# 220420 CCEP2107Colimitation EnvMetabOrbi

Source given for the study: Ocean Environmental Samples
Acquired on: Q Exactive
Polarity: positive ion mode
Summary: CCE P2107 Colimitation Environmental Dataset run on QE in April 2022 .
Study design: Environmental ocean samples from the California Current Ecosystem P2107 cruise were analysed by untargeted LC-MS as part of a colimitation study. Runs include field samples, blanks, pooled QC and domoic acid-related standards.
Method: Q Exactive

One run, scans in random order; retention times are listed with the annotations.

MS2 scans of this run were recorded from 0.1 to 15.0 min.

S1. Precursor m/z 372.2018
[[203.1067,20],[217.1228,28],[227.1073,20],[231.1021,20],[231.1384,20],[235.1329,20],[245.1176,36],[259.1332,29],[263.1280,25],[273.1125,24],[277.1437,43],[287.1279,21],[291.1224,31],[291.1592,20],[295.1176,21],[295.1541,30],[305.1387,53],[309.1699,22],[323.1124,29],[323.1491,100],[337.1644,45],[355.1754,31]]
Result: Ion C18H30NO7+, likely [M+NH4]+ of C18H26O7; structure open. Likely class: Prenol lipids. It comes off at 452 s.
Fragment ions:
- 203.1067 C13H15O2+ loss of C5H15NO5
- 227.1073 C15H15O2+ loss of C3H15NO5
- 231.1384 C15H19O2+ loss of C3H11NO5
- 235.1329 C14H19O3+ loss of C4H11NO4
- 245.1176 C15H17O3+ loss of C3H13NO4
- 259.1332 C16H19O3+ loss of C2H11NO4
- 263.1280 C15H19O4+ loss of C3H11NO3
- 273.1125 C16H17O4+ loss of C2H13NO3
- 277.1437 C16H21O4+ loss of C2H9NO3
- 287.1279 C17H19O4+ loss of CH11NO3
- 291.1224 C16H19O5+ loss of C2H11NO2
- 291.1592 C17H23O4+ loss of CH7NO3
- 295.1176 C15H19O6+ loss of C3H11NO
- 295.1541 C16H23O5+ loss of C2H7NO2
- 305.1387 C17H21O5+ loss of CH9NO2
- 309.1699 C17H25O5+ loss of CH5NO2
- 323.1491 C17H23O6+ loss of CH7NO
- 337.1644 C18H25O6+ loss of H2O + NH3
- 355.1754 C18H27O7+ loss of NH3

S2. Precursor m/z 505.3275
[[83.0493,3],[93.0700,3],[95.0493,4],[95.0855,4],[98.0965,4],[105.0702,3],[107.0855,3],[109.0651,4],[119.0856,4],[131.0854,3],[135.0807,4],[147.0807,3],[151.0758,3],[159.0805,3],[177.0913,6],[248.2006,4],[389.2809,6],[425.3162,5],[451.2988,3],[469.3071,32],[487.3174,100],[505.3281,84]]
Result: Ion formula C28H45N2O6+; adduct and structure open. It comes off at 410 s.
Fragment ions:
- 95.0493 C6H7O+
- 98.0965 C6H12N+
- 109.0651 C7H9O+
- 177.0913 C11H13O2+
- 389.2809 C23H37N2O3+ loss of C5H8O3
- 425.3162 C27H41N2O2+ loss of CH4O4
- 469.3071 C28H41N2O4+ loss of 2 H2O
- 487.3174 C28H43N2O5+ loss of H2O
- 505.3281 precursor

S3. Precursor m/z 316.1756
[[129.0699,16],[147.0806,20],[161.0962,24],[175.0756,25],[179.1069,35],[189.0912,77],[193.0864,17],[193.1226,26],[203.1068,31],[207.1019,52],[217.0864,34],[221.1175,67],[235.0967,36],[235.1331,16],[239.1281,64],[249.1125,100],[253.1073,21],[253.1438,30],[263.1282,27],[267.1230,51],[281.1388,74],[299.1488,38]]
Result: Ion C15H26NO6+, likely [M+NH4]+ of C15H22O6; structure open. It comes off at 407 s.
Fragment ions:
- 129.0699 C10H9+ loss of C5H17NO6
- 147.0806 C10H11O+ loss of C5H15NO5
- 161.0962 C11H13O+ loss of C4H13NO5
- 179.1069 C11H15O2+ loss of C4H11NO4
- 189.0912 C12H13O2+ loss of C3H13NO4
- 193.1226 C12H17O2+ loss of C3H9NO4
- 203.1068 C13H15O2+ loss of C2H11NO4
- 207.1019 C12H15O3+ loss of C3H11NO3
- 217.0864 C13H13O3+ loss of C2H13NO3
- 221.1175 C13H17O3+ loss of C2H9NO3
- 235.0967 C13H15O4+ loss of C2H11NO2
- 235.1331 C14H19O3+ loss of CH7NO3
- 239.1281 C13H19O4+ loss of C2H7NO2
- 249.1125 C14H17O4+ loss of CH9NO2
- 253.1073 C13H17O5+ loss of C2H9NO
- 253.1438 C14H21O4+ loss of CH5NO2
- 263.1282 C15H19O4+ loss of 2 H2O + NH3
- 267.1230 C14H19O5+ loss of CH7NO
- 281.1388 C15H21O5+ loss of H2O + NH3
- 299.1488 C15H23O6+ loss of NH3

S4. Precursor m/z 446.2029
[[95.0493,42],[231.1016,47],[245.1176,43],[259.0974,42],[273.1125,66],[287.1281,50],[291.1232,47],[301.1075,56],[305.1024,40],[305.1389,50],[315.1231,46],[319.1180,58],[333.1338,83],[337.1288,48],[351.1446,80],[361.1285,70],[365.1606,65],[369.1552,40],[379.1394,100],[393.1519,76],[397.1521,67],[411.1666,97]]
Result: Ion C20H32NO10+, likely [M+NH4]+ of C20H28O10; structure open. It comes off at 349 s.
Fragment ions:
- 95.0493 C6H7O+
- 231.1016 C14H15O3+
- 245.1176 C15H17O3+
- 287.1281 C17H19O4+ loss of C3H13NO6
- 301.1075 C17H17O5+ loss of C3H15NO5
- 305.1389 C17H21O5+ loss of C3H11NO5
- 315.1231 C18H19O5+ loss of C2H13NO5
- 319.1180 C17H19O6+ loss of C3H13NO4
- 333.1338 C18H21O6+ loss of C2H11NO4
- 337.1288 C17H21O7+ loss of C3H11NO3
- 351.1446 C18H23O7+ loss of C2H9NO3
- 361.1285 C19H21O7+ loss of CH11NO3
- 365.1606 C19H25O7+ loss of CH7NO3
- 369.1552 C18H25O8+ loss of C2H7NO2
- 379.1394 C19H23O8+ loss of CH9NO2
- 411.1666 C20H27O9+ loss of H2O + NH3

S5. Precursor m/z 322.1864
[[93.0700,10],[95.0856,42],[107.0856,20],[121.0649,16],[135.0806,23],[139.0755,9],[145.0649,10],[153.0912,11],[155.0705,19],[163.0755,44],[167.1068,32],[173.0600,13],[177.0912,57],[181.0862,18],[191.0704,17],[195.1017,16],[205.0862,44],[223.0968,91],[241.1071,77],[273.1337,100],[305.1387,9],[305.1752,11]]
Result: Ion C14H28NO7+, likely [M+NH4]+ of C14H24O7; structure open. It comes off at 423 s.
Fragment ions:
- 93.0700 C7H9+
- 95.0856 C7H11+
- 107.0856 C8H11+
- 121.0649 C8H9O+
- 135.0806 C9H11O+ loss of C5H17NO6
- 139.0755 C8H11O2+ loss of C6H17NO5
- 145.0649 C10H9O+ loss of C4H19NO6
- 153.0912 C9H13O2+ loss of C5H15NO5
- 155.0705 C8H11O3+ loss of C6H17NO4
- 163.0755 C10H11O2+ loss of C4H17NO5
- 167.1068 C10H15O2+ loss of C4H13NO5
- 173.0600 C11H9O2+ loss of C3H19NO5
- 177.0912 C11H13O2+ loss of C3H15NO5
- 191.0704 C11H11O3+ loss of C3H17NO4
- 195.1017 C11H15O3+ loss of C3H13NO4
- 205.0862 C12H13O3+ loss of C2H15NO4
- 223.0968 C12H15O4+ loss of C2H13NO3
- 241.1071 C12H17O5+ loss of C2H11NO2
- 273.1337 C13H21O6+ loss of CH7NO

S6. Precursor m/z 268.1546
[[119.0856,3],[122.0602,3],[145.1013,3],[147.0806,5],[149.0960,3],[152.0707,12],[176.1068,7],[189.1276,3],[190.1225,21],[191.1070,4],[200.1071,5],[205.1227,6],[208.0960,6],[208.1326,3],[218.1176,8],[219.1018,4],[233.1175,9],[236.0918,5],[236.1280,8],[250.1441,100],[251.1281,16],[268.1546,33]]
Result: Ion formula C14H22NO4+; adduct and structure open. It comes off at 359 s.
Fragment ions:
- 147.0806 C10H11O+ loss of C4H11NO3
- 152.0707 C8H10NO2+ loss of C6H12O2
- 176.1068 C11H14NO+ loss of C3H8O3
- 190.1225 C12H16NO+ loss of C2H6O3
- 200.1071 C13H14NO+ loss of CH8O3
- 205.1227 C13H17O2+ loss of CH5NO2
- 218.1176 C13H16NO2+ loss of CH6O2
- 219.1018 C13H15O3+ loss of CH7NO
- 233.1175 C14H17O3+ loss of H2O + NH3
- 236.1280 C13H18NO3+ loss of CH4O
- 250.1441 C14H20NO3+ loss of H2O
- 251.1281 C14H19O4+ loss of NH3
- 268.1546 precursor

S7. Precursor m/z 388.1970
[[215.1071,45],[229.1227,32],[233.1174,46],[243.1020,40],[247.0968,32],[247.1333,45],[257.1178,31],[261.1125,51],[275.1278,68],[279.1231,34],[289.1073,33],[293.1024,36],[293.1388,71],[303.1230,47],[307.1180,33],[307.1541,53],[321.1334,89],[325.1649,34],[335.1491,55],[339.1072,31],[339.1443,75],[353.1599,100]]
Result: Ion C18H30NO8+, likely [M+NH4]+ of C18H26O8; structure open. It comes off at 374 s.
Fragment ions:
- 229.1227 C15H17O2+ loss of C3H13NO6
- 243.1020 C15H15O3+ loss of C3H15NO5
- 247.1333 C15H19O3+ loss of C3H11NO5
- 257.1178 C16H17O3+ loss of C2H13NO5
- 261.1125 C15H17O4+ loss of C3H13NO4
- 275.1278 C16H19O4+ loss of C2H11NO4
- 279.1231 C15H19O5+ loss of C3H11NO3
- 289.1073 C16H17O5+ loss of C2H13NO3
- 293.1024 C15H17O6+ loss of C3H13NO2
- 293.1388 C16H21O5+ loss of C2H9NO3
- 303.1230 C17H19O5+ loss of CH11NO3
- 307.1180 C16H19O6+ loss of C2H11NO2
- 307.1541 C17H23O5+ loss of CH7NO3
- 321.1334 C17H21O6+ loss of CH9NO2
- 325.1649 C17H25O6+ loss of CH5NO2
- 335.1491 C18H23O6+ loss of 2 H2O + NH3
- 339.1443 C17H23O7+ loss of CH7NO
- 353.1599 C18H25O7+ loss of H2O + NH3

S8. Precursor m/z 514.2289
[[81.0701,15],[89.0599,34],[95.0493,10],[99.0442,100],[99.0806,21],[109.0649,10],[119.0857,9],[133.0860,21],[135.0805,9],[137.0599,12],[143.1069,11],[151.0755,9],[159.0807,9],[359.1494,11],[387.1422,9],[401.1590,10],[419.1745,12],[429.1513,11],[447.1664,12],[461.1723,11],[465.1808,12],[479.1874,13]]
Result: Ion C24H36NO11+, likely [M+NH4]+ of C24H32O11; structure open. It comes off at 382 s.
Fragment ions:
- 81.0701 C6H9+
- 89.0599 C4H9O2+
- 95.0493 C6H7O+
- 99.0442 C5H7O2+
- 99.0806 C6H11O+
- 109.0649 C7H9O+
- 119.0857 C9H11+
- 133.0860 C6H13O3+
- 135.0805 C9H11O+
- 137.0599 C8H9O2+
- 143.1069 C8H15O2+
- 151.0755 C9H11O2+
- 159.0807 C11H11O+
- 401.1590 C22H25O7+ loss of C2H11NO4
- 447.1664 C23H27O9+ loss of CH9NO2

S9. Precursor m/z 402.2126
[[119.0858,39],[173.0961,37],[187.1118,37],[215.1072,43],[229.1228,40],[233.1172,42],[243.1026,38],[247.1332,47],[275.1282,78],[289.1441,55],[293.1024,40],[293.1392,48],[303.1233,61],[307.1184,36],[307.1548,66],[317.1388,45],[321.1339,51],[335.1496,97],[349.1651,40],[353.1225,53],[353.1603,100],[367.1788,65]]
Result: Ion C19H32NO8+, likely [M+NH4]+ of C19H28O8; structure open. It comes off at 455 s.
Fragment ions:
- 119.0858 C9H11+
- 173.0961 C12H13O+
- 187.1118 C13H15O+
- 215.1072 C14H15O2+ loss of C5H17NO6
- 275.1282 C16H19O4+ loss of C3H13NO4
- 289.1441 C17H21O4+ loss of C2H11NO4
- 293.1392 C16H21O5+ loss of C3H11NO3
- 303.1233 C17H19O5+ loss of C2H13NO3
- 307.1184 C16H19O6+ loss of C3H13NO2
- 307.1548 C17H23O5+ loss of C2H9NO3
- 317.1388 C18H21O5+ loss of CH11NO3
- 321.1339 C17H21O6+ loss of C2H11NO2
- 335.1496 C18H23O6+ loss of CH9NO2
- 349.1651 C19H25O6+ loss of 2 H2O + NH3
- 353.1603 C18H25O7+ loss of CH7NO

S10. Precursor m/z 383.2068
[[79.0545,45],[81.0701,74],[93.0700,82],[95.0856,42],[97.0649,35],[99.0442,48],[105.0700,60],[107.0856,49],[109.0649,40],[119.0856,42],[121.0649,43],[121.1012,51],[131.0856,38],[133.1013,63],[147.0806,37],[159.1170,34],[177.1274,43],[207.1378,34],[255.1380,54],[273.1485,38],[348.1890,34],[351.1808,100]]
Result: Ion formula C20H31O7+; adduct and structure open. It comes off at 457 s.
Fragment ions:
- 79.0545 C6H7+
- 81.0701 C6H9+
- 93.0700 C7H9+
- 95.0856 C7H11+
- 97.0649 C6H9O+
- 99.0442 C5H7O2+
- 105.0700 C8H9+
- 107.0856 C8H11+
- 109.0649 C7H9O+
- 119.0856 C9H11+
- 121.0649 C8H9O+
- 121.1012 C9H13+
- 131.0856 C10H11+
- 133.1013 C10H13+
- 147.0806 C10H11O+
- 159.1170 C12H15+
- 177.1274 C12H17O+
- 207.1378 C13H19O2+ loss of C7H12O5
- 255.1380 C17H19O2+ loss of C3H12O5
- 273.1485 C17H21O3+ loss of C3H10O4
- 351.1808 C19H27O6+ loss of CH4O
